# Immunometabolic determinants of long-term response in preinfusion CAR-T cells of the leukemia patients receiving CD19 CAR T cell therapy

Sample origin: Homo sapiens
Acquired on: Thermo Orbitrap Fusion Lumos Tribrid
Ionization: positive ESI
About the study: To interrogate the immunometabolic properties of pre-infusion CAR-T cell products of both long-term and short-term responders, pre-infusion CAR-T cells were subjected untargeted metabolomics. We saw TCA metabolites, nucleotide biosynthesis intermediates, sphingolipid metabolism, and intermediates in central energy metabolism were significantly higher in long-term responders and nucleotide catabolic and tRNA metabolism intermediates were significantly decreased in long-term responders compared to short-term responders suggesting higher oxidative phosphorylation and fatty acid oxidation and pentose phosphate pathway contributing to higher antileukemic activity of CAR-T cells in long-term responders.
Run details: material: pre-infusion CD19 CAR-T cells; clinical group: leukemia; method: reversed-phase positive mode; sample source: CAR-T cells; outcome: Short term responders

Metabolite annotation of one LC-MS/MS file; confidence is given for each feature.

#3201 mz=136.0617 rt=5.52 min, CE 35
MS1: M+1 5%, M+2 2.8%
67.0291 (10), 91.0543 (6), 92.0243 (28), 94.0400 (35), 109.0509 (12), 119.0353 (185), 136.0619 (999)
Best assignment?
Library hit: Adenine; C5H5N5; [M+H]+; Nc1ncnc2[nH]cnc12.
Fragment ions: 67.0291 C3H3N2+ (loss of C2H3N3); 92.0243 C4H2N3+ (loss of CH4N2); 94.0400 C4H4N3+ (loss of CH2N2); 109.0509 C4H5N4+ (loss of HCN); 119.0353 C5H3N4+ (loss of NH3); 136.0619 precursor

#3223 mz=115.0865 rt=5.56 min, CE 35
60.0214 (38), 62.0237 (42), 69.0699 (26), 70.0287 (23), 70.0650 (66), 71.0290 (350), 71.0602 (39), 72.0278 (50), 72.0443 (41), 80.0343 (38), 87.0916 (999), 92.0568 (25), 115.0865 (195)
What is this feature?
Ion C5H11N2O+, likely [M+H]+ of C5H10N2O; structure open. (p = 0.97).
Fragment ions: 70.0650 C4H8N+ (loss of CH3NO); 72.0443 C3H6NO+ (loss of C2H5N); 87.0916 C4H11N2+ (loss of CO); 115.0865 precursor
Chance of each structure for C5H10N2O [M+H]+: 1-piperazinecarboxaldehyde, O=CN1CCNCC1 (31%); other (69%)

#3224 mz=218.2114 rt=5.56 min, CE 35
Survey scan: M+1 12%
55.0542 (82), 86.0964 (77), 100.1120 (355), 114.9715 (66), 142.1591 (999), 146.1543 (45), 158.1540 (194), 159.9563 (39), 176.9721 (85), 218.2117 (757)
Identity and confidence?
Ion formula C12H28NO2+; adduct and structure open. (p = 0.99).
Fragment ions: 55.0542 C4H7+ (loss of C8H21NO2); 86.0964 C5H12N+ (loss of C7H16O2); 100.1120 C6H14N+ (loss of C6H14O2); 142.1591 C9H20N+ (loss of C3H8O2); 146.1543 C8H20NO+ (loss of C4H8O); 158.1540 C9H20NO+ (loss of C3H8O); 218.2117 precursor

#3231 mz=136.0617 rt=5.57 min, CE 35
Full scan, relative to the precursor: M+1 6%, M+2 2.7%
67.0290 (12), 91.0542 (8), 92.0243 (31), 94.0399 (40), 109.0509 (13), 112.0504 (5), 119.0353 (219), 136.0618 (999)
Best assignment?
[M+H]+ of Adenine (C5H5N5); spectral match. Nc1ncnc2[nH]cnc12.
Fragment ions: 67.0290 C3H3N2+ (loss of C2H3N3); 92.0243 C4H2N3+ (loss of CH4N2); 94.0399 C4H4N3+ (loss of CH2N2); 109.0509 C4H5N4+ (loss of HCN); 119.0353 C5H3N4+ (loss of NH3); 136.0618 precursor

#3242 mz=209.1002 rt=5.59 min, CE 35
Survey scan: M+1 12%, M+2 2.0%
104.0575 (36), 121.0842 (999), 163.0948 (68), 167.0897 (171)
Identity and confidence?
Unassigned.
